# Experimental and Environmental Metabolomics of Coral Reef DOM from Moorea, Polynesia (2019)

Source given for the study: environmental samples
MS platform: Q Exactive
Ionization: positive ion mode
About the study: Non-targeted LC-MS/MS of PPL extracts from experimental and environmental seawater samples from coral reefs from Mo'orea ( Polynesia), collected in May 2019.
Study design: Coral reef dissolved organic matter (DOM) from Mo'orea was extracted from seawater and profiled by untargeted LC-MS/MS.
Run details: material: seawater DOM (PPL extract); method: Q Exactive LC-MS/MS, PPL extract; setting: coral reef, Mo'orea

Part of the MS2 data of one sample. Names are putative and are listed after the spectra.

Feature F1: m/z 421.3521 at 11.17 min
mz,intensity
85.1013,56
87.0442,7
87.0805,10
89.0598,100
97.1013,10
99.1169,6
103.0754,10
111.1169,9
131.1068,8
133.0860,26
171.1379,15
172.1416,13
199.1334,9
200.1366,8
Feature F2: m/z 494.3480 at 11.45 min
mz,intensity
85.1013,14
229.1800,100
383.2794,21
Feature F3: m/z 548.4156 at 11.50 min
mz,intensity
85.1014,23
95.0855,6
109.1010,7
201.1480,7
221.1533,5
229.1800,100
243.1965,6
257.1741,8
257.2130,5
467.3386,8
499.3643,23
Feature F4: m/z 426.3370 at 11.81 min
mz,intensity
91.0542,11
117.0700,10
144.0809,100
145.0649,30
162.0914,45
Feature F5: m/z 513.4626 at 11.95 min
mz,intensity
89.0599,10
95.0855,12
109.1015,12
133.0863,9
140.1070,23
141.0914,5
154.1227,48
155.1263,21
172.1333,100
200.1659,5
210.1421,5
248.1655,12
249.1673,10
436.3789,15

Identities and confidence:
F1 (421.3521): Composition C23H49O6+; not identified further. Class: Organooxygen compounds. (p = 0.96).
Peaks:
  85.1013: C6H13+
  87.0442: C4H7O2+
  87.0805: C5H11O+
  97.1013: C7H13+
  99.1169: C7H15+
  103.0754: C5H11O2+
  111.1169: C8H15+
  131.1068: C7H15O2+
  171.1379: C10H19O2+
  199.1334: C11H19O3+
F2 (494.3480): Formula only (level 4): ion C28H48NO6+; adduct uncertain.
Peaks:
  85.1013: C6H13+
  229.1800: C13H25O3+
  383.2794: C22H39O5+
F3 (548.4156): Likely formula C29H54O8 ([M+NH4]+, ion C29H58NO8+).
Peaks:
  85.1014: C6H13+
  95.0855: C7H11+
  109.1010: C8H13+
  201.1480: C11H21O3+
  221.1533: C14H21O2+
  229.1800: C13H25O3+
  243.1965: C14H27O3+
  257.1741: C14H25O4+
  499.3643: C28H51O7+ (loss of CH7NO)
F4 (426.3370): Composition C28H44NO2+; not identified further.
Peaks:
  91.0542: C7H7+
  117.0700: C9H9+
  144.0809: C10H10N+
  145.0649: C10H9O+
  162.0914: C10H12NO+
F5 (513.4626): Ion formula probably C30H61N2O4+.
Peaks:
  95.0855: C7H11+
  109.1015: C8H13+
  140.1070: C8H14NO+
  141.0914: C8H13O2+
  154.1227: C9H16NO+
  172.1333: C9H18NO2+
  248.1655: C15H22NO2+
  436.3789: C27H50NO3+ (loss of C3H11NO)
